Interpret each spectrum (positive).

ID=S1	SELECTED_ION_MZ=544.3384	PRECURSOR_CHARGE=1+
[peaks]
184.073:100 [C5H15NO4P+]
125.000:19 [C2H6O4P+]
119.084:5 [C9H11+]
104.106:63 [C5H14NO+]
100.084:4
Annotation: LPC 20:4, C28H50NO7P, [M+H]+; lysophosphatidylcholine by its class-specific fragments. The chain is known only by its carbons and double bonds. Eluted at 11.3 min.

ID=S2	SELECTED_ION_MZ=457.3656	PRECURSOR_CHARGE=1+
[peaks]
243.173:27 [C17H23O+]
203.178:21 [C15H23+]
189.126:36 [C13H17O+]
177.165:37 [C13H21+]
173.089:23
163.146:23
161.130:19
159.117:43 [C12H15+]
159.079:22 [C11H11O+]
149.060:26 [C9H9O2+]
147.116:51 [C11H15+]
145.102:56 [C11H13+]
135.117:58 [C10H15+]
133.100:43
123.117:47 [C9H15+]
121.100:66
121.063:34
119.085:45 [C9H11+]
109.101:100 [C8H13+]
109.065:23 [C7H9O+]
107.085:80 [C8H11+]
105.070:48 [C8H9+]
Annotation: Composition C30H49O3+; not identified further. Eluted at 11.5 min.

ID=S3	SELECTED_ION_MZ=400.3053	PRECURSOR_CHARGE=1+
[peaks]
275.104:11
207.135:14
183.138:50 [C11H19O2+]
165.127:43 [C11H17O+]
147.117:15 [C11H15+]
147.078:18
137.132:100 [C10H17+]
135.117:15 [C10H15+]
133.101:23
127.111:17 [C8H15O+]
127.073:15
123.115:50 [C9H15+]
123.080:72 [C8H11O+]
121.102:26
119.084:24 [C9H11+]
113.058:37 [C6H9O2+]
111.042:16 [C6H7O2+]
109.101:94 [C8H13+]
109.064:37 [C7H9O+]
107.086:19 [C8H11+]
105.070:23 [C8H9+]
101.060:27 [C5H9O2+]
Annotation: Likely formula C22H38O5 ([M+NH4]+, ion C22H42NO5+). Eluted at 11.8 min.
Chance of each structure for C22H38O5 [M+NH4]+: C=CC1OC(=O)C(C)C(O)C(C)C(C)C(C)CC(C)C(=O)C(C)C(O)C1C (0.07); CCCC1OC(=O)C(C)=CC(C)C(O)C(C)CC(C)C(=O)C(C)C(O)C1C (0.05); not listed (0.88)

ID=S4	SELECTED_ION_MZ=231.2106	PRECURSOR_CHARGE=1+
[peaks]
133.101:17
131.086:30 [C10H11+]
119.084:100 [C9H11+]
118.067:5
117.067:56
116.063:19
115.052:35
107.085:52 [C8H11+]
105.069:98 [C8H9+]
Annotation: Composition C17H27+; not identified further. Eluted at 11.9 min.

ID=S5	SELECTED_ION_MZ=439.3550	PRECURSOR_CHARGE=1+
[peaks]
203.177:15 [C15H23+]
200.149:14
197.131:16 [C15H17+]
183.116:17 [C14H15+]
180.088:14
175.146:13 [C13H19+]
157.101:18 [C12H13+]
149.132:16 [C11H17+]
147.116:49 [C11H15+]
145.098:26
135.117:16 [C10H15+]
133.100:32
129.070:22 [C10H9+]
125.096:21 [C8H13O+]
123.116:19 [C9H15+]
121.100:33
120.090:14
119.085:47 [C9H11+]
109.101:63 [C8H13+]
109.065:21 [C7H9O+]
107.085:47 [C8H11+]
105.070:100 [C8H9+]
Annotation: Composition C30H47O2+; not identified further. Eluted at 11.9 min.

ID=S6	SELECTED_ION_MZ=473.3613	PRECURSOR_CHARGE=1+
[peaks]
251.864:21
233.060:14
203.109:25
189.167:24
159.117:38 [C12H15+]
147.116:33 [C11H15+]
141.091:34 [C8H13O2+]
137.058:16 [C8H9O2+]
135.116:33 [C10H15+]
135.078:19
133.101:46
130.071:21
129.071:16
127.111:14 [C8H15O+]
123.078:20
121.099:16
121.062:28
119.084:69 [C9H11+]
109.101:18 [C8H13+]
109.066:22
107.085:100 [C8H11+]
105.070:19 [C8H9+]
Annotation: Composition C30H49O4+; not identified further. Eluted at 11.9 min.

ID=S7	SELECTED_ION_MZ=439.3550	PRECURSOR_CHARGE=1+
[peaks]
339.238:15
195.140:21
187.148:17 [C14H19+]
173.132:28 [C13H17+]
172.124:14
171.116:14 [C13H15+]
159.117:16 [C12H15+]
155.083:14
152.059:23
149.096:24 [C10H13O+]
147.116:13 [C11H15+]
145.100:42 [C11H13+]
143.085:13 [C11H11+]
135.116:25 [C10H15+]
133.101:44
131.084:28 [C10H11+]
125.096:22 [C8H13O+]
121.100:36
119.085:100 [C9H11+]
109.101:59 [C8H13+]
107.085:70 [C8H11+]
105.069:44 [C8H9+]
Annotation: Composition C30H47O2+; not identified further. Eluted at 11.9 min.

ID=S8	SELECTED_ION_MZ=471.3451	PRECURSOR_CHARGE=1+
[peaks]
227.180:34 [C17H23+]
223.075:34 [C15H11O2+]
215.176:30
201.163:27 [C15H21+]
187.147:25 [C14H19+]
185.131:28 [C14H17+]
173.132:30 [C13H17+]
161.095:42 [C11H13O+]
159.113:45
149.096:24 [C10H13O+]
147.116:29 [C11H15+]
145.101:47 [C11H13+]
135.118:38
135.081:26 [C9H11O+]
133.101:32
131.087:25
125.095:35 [C8H13O+]
123.118:49
121.101:76
119.085:74 [C9H11+]
109.101:33 [C8H13+]
107.085:100 [C8H11+]
Annotation: Composition C30H47O4+; not identified further. Eluted at 12.0 min.

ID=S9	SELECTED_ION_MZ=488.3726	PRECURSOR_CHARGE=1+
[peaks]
377.319:12 [C28H41+]
261.188:14
229.195:37 [C17H25+]
215.180:31 [C16H23+]
203.180:22 [C15H23+]
201.163:71 [C15H21+]
189.163:100 [C14H21+]
187.147:45 [C14H19+]
177.163:18 [C13H21+]
175.148:31 [C13H19+]
163.147:36 [C12H19+]
157.101:14 [C12H13+]
149.132:43 [C11H17+]
147.116:21 [C11H15+]
145.102:31 [C11H13+]
135.115:21 [C10H15+]
133.101:38
121.100:30
119.084:64 [C9H11+]
109.101:15 [C8H13+]
107.086:41 [C8H11+]
105.070:20 [C8H9+]
Annotation: Composition C30H50NO4+; not identified further. Likely class: Prenol lipids. Eluted at 12.1 min.
Chance of each structure for C30H46O4 [M+NH4]+: Gypsogenin, CC1(C)CCC2(C(=O)O)CCC3(C)C(=CCC4C5(C)CCC(O)C(C)(C=O)C5CCC43C)C2C1 (0.30); not listed (0.70)

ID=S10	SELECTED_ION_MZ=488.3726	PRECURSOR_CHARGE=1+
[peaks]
377.319:18 [C28H41+]
275.201:15 [C18H27O2+]
261.183:20 [C17H25O2+]
247.168:22 [C16H23O2+]
229.193:13 [C17H25+]
215.179:28 [C16H23+]
213.161:23
201.163:38 [C15H21+]
189.164:100 [C14H21+]
187.148:77 [C14H19+]
175.148:18 [C13H19+]
163.147:30 [C12H19+]
159.117:18 [C12H15+]
149.131:37 [C11H17+]
147.116:31 [C11H15+]
145.101:26 [C11H13+]
135.115:13 [C10H15+]
133.100:25
121.101:17
119.085:40 [C9H11+]
109.101:16 [C8H13+]
107.085:22 [C8H11+]
Annotation: Composition C30H50NO4+; not identified further. Likely class: Prenol lipids. Eluted at 12.1 min.
Chance of each structure for C30H46O4 [M+NH4]+: Gypsogenin, CC1(C)CCC2(C(=O)O)CCC3(C)C(=CCC4C5(C)CCC(O)C(C)(C=O)C5CCC43C)C2C1 (0.30); not listed (0.70)

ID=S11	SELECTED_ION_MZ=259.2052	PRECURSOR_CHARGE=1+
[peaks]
159.117:6 [C12H15+]
157.104:4
146.107:7
145.102:9 [C11H13+]
143.086:12 [C11H11+]
141.070:18 [C11H9+]
139.865:8
131.086:12 [C10H11+]
130.078:12
129.070:21 [C10H9+]
128.060:19
119.085:52 [C9H11+]
117.071:33
115.056:5
107.086:20 [C8H11+]
105.069:100 [C8H9+]
Annotation: Composition C18H27O+; not identified further. Eluted at 12.4 min.

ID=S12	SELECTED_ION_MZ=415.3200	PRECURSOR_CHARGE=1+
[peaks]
229.192:17
200.149:15
195.114:15
189.163:20 [C14H21+]
186.137:24
161.131:43 [C12H17+]
159.115:60 [C12H15+]
157.100:26 [C12H13+]
156.092:17
147.044:17 [C9H7O2+]
135.118:18
135.078:14
133.101:44
131.086:52 [C10H11+]
121.100:89
119.084:100 [C9H11+]
117.069:16 [C9H9+]
111.078:48
109.101:39 [C8H13+]
109.065:15 [C7H9O+]
107.085:87 [C8H11+]
105.070:76 [C8H9+]
Annotation: Composition C27H43O3+; not identified further. Eluted at 12.7 min.

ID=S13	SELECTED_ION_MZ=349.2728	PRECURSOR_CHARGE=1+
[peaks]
179.143:10 [C12H19O+]
135.118:5
135.078:5
131.086:5 [C10H11+]
123.079:100 [C8H11O+]
119.084:5 [C9H11+]
109.065:11 [C7H9O+]
107.085:15 [C8H11+]
105.069:7 [C8H9+]
101.058:9 [C5H9O2+]
Annotation: Composition C22H37O3+; not identified further. Eluted at 12.7 min.
Chance of each structure for C22H36O3 [M+H]+: 12,15-Epoxy-13,14-dimethyleicosa-10,12,14-trienoic acid, CCCCCc1oc(C=CCCCCCCCCC(=O)O)c(C)c1C (0.29); C=CCCC=C(C)CC(C)C=CC=CCC1CC(O)C(C)C(C)(O)O1 (0.05); not listed (0.66)

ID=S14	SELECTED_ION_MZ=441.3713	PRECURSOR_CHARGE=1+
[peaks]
245.152:23 [C16H21O2+]
217.161:23
215.178:36 [C16H23+]
201.162:25 [C15H21+]
191.180:35 [C14H23+]
177.163:33 [C13H21+]
175.145:27
163.149:29 [C12H19+]
161.132:71 [C12H17+]
159.117:24 [C12H15+]
157.100:25 [C12H13+]
149.131:27 [C11H17+]
149.094:23
147.115:29 [C11H15+]
145.101:49 [C11H13+]
135.117:73 [C10H15+]
133.101:62
121.101:100
119.085:89 [C9H11+]
109.101:81 [C8H13+]
107.085:99 [C8H11+]
105.069:57 [C8H9+]
Annotation: Composition C30H49O2+; not identified further. Eluted at 12.8 min.

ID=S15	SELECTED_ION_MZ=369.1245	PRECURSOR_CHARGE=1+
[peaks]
279.076:14 [C14H16O4P+ loss of C7H6]
256.117:5
255.115:5
243.056:49
241.098:8
229.098:6
228.094:6
213.123:8
197.094:5
196.091:17
180.093:6
179.085:18 [C14H11+]
175.035:5
166.078:98
165.068:100
162.104:8
157.100:7 [C12H13+]
153.069:7 [C12H9+]
133.065:7 [C9H9O+]
109.063:6 [C7H9O+]
107.049:18 [C7H7O+]
105.069:7 [C8H9+]
Annotation: Likely formula C21H21O4P ([M+H]+, ion C21H22O4P+). Likely class: Organic phosphoric acids and derivatives. Eluted at 12.9 min.
Chance of each structure for C21H21O4P [M+H]+: Cc1ccc(OP(=O)(Oc2cccc(C)c2)Oc2cccc(C)c2)cc1 (0.18); Tri-m-Tolyl Phosphate, Cc1cccc(OP(=O)(Oc2cccc(C)c2)Oc2cccc(C)c2)c1 (0.15); Tri-o-tolyl phosphate, Cc1ccccc1OP(=O)(Oc1ccccc1C)Oc1ccccc1C (0.11); Tris(4-methylphenyl) phosphate, Cc1ccc(OP(=O)(Oc2ccc(C)cc2)Oc2ccc(C)cc2)cc1 (0.07); (3-methylphenyl) bis(4-methylphenyl) phosphate, Cc1ccc(OP(=O)(Oc2ccc(C)cc2)Oc2cccc(C)c2)cc1 (0.06); not listed (0.43)

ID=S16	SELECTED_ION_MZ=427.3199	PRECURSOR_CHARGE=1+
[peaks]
215.177:33
187.112:51 [C13H15O+]
175.148:30 [C13H19+]
175.114:23
173.095:67 [C12H13O+]
163.110:27
161.095:32 [C11H13O+]
159.115:50 [C12H15+]
154.078:34
151.114:23
147.116:50 [C11H15+]
145.102:25 [C11H13+]
143.085:23 [C11H11+]
135.116:37 [C10H15+]
133.101:41
125.096:27
121.100:77
119.086:40 [C9H11+]
109.101:32 [C8H13+]
107.084:100 [C8H11+]
105.069:55 [C8H9+]
103.052:29
Annotation: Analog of Orbifomitellic acid (CC(C)=CCCC(C)C1CCC2(C)C3=C(CCC12C)C1(C)CCC(O)C(C)(C(=O)O)C1CC3=O); mass difference -44.0262, -C2H4O. So [M+H]+ of C28H42O3. The scaffold is a hypothesis. Eluted at 13.2 min.

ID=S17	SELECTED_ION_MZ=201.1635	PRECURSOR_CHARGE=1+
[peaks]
171.114:14
157.100:11 [C12H13+ loss of C3H8]
156.092:4
155.088:10
145.102:5 [C11H13+ loss of C4H8]
144.092:10
143.085:69 [C11H11+ loss of C4H10]
142.077:28
141.071:12
133.100:6
131.085:62 [C10H11+ loss of C5H10]
130.077:47
129.069:45 [C10H9+ loss of C5H12]
128.060:60
119.086:17 [C9H11+ loss of C6H10]
117.069:33 [C9H9+ loss of C6H12]
116.063:48
115.054:44 [C9H7+ loss of C6H14]
108.042:5
105.070:100 [C8H9+ loss of C7H12]
104.061:12
102.044:9
Annotation: Composition C15H21+; not identified further. May be an in-source fragment. Eluted at 13.2 min.

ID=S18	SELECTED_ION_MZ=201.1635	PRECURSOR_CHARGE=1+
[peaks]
185.129:4
171.115:16 [C13H15+ loss of C2H6]
158.107:5
157.100:33 [C12H13+ loss of C3H8]
156.092:20
145.099:11 [C11H13+ loss of C4H8]
144.091:7
143.085:32 [C11H11+ loss of C4H10]
142.078:23
141.070:12
131.086:34 [C10H11+ loss of C5H10]
130.076:34
129.068:77 [C10H9+ loss of C5H12]
129.052:13
128.061:57
127.053:19
119.084:43 [C9H11+ loss of C6H10]
117.069:25 [C9H9+ loss of C6H12]
116.062:31
115.053:74 [C9H7+ loss of C6H14]
105.069:100 [C8H9+ loss of C7H12]
104.063:9
Annotation: Composition C15H21+; not identified further. May be an in-source fragment. Eluted at 13.2 min.

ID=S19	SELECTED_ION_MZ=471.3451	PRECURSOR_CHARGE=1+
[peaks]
257.193:26
255.213:27
189.125:40
175.145:24
175.112:32 [C12H15O+]
175.072:31
159.113:41
147.115:23
145.101:55 [C11H13+]
135.116:60 [C10H15+]
133.101:64
133.065:32 [C9H9O+]
131.086:42 [C10H11+]
125.096:28 [C8H13O+]
123.117:41 [C9H15+]
121.100:78
119.084:80 [C9H11+]
117.067:27
111.042:23
109.101:100 [C8H13+]
109.065:51 [C7H9O+]
107.085:48 [C8H11+]
Annotation: Composition C30H47O4+; not identified further. Eluted at 13.3 min.
Chance of each structure for C30H46O4 [M+H]+: 11-Keto-beta-boswellic acid, CC1CCC2(C)CCC3(C)C(=CC(=O)C4C5(C)CCC(O)C(C)(C(=O)O)C5CCC43C)C2C1C (0.06); Orbifomitellic acid, CC(C)=CCCC(C)C1CCC2(C)C3=C(CCC12C)C1(C)CCC(O)C(C)(C(=O)O)C1CC3=O (in silico) (0.05); CCC(C=CC1OC(=O)C=CC1C)=CC(C)CC=CC(C)=CC(C)C(=O)C(C)C(O)C(C)CC (0.03); not listed (0.86)

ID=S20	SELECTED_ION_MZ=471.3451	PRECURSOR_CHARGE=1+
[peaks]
229.124:14
203.134:15
201.163:23 [C15H21+]
198.100:14
185.133:27 [C14H17+]
175.144:14
171.115:14 [C13H15+]
169.099:14
163.147:14 [C12H19+]
161.130:16
161.095:17 [C11H13O+]
159.114:16
147.116:33 [C11H15+]
133.100:70
131.086:16 [C10H11+]
121.100:62
121.062:15
119.084:29 [C9H11+]
111.042:19
109.101:100 [C8H13+]
107.049:23 [C7H7O+]
105.069:26 [C8H9+]
Annotation: Composition C30H47O4+; not identified further. Eluted at 13.3 min.

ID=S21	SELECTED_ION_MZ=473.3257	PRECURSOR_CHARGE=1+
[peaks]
197.116:100 [C11H17O3+]
187.150:9
185.129:8
159.116:8 [C12H15+]
157.100:8 [C12H13+]
151.112:8 [C10H15O+]
149.131:16 [C11H17+]
147.116:14 [C11H15+]
145.101:34 [C11H13+]
137.058:19 [C8H9O2+]
135.079:6 [C9H11O+]
133.100:10
127.037:7 [C6H7O3+]
123.117:8 [C9H15+]
123.079:10 [C8H11O+]
121.100:15
119.085:43 [C9H11+]
111.043:9 [C6H7O2+]
109.101:11 [C8H13+]
109.065:8 [C7H9O+]
107.085:27 [C8H11+]
105.070:16 [C8H9+]
Annotation: Composition C29H45O5+; not identified further. Eluted at 13.4 min.

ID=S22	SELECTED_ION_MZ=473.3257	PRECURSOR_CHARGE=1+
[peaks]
197.117:100 [C11H17O3+]
189.167:9
185.133:17 [C14H17+]
171.114:15
161.134:12
161.099:11
159.118:12 [C12H15+]
157.102:17
151.110:9 [C10H15O+]
147.117:13 [C11H15+]
137.058:20 [C8H9O2+]
135.079:14 [C9H11O+]
133.101:28
131.084:14 [C10H11+]
127.039:16 [C6H7O3+]
121.100:19
119.084:23 [C9H11+]
111.080:9 [C7H11O+]
109.100:13 [C8H13+]
109.065:10 [C7H9O+]
107.085:49 [C8H11+]
105.070:44 [C8H9+]
Annotation: Composition C29H45O5+; not identified further. Eluted at 13.4 min.

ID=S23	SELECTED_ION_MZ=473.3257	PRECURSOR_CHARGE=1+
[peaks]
225.164:16 [C17H21+]
197.116:100 [C11H17O3+]
187.146:11
181.120:12 [C11H17O2+]
171.118:17
161.130:14 [C12H17+]
161.096:11 [C11H13O+]
151.110:12 [C10H15O+]
147.116:17 [C11H15+]
145.102:33 [C11H13+]
143.085:16 [C11H11+]
137.058:15 [C8H9O2+]
135.115:37 [C10H15+]
133.101:25
131.084:19 [C10H11+]
123.117:27 [C9H15+]
121.101:36
119.085:16 [C9H11+]
109.100:26 [C8H13+]
109.064:21 [C7H9O+]
107.085:38 [C8H11+]
105.070:50 [C8H9+]
Annotation: Composition C29H45O5+; not identified further. Eluted at 13.4 min.

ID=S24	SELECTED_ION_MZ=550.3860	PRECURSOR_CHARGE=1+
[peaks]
522.254:5
494.260:11
462.195:4
258.109:6
184.072:100 [C5H15NO4P+]
173.131:4 [C13H17+]
166.061:5 [C5H13NO3P+]
163.146:5
151.073:6
133.102:5
125.000:22 [C2H6O4P+]
104.106:69 [C5H14NO+]
Annotation: LPC 20:1, C28H56NO7P, [M+H]+; lysophosphatidylcholine by its class-specific fragments. Eluted at 13.5 min.

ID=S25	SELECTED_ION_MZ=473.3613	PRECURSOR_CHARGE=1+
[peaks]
227.176:22
201.130:16
185.133:19 [C14H17+]
173.134:28
161.094:16 [C11H13O+]
159.116:29 [C12H15+]
149.093:27
147.116:54 [C11H15+]
145.101:45 [C11H13+]
143.085:15 [C11H11+]
135.114:17
135.078:26
133.100:76
131.083:29
125.093:15
121.101:16
119.084:14 [C9H11+]
117.070:25 [C9H9+]
111.079:26 [C7H11O+]
109.101:60 [C8H13+]
107.086:100 [C8H11+]
105.067:14
Annotation: Likely formula C30H48O4 ([M+H]+, ion C30H49O4+). Eluted at 13.5 min.

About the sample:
Source: Oldenlandia diffusa
MS platform: 6545 Q-TOF LC/MS
Preparation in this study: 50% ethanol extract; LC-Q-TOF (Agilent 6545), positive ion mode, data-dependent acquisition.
Extract: 50% ethanol
Material: herbal medicine (traditional Chinese medicine) extract
Dataset: TCM BHSSC 50% EtOH extract Positive ion data
Keywords: TCM, 50% EtOH extract
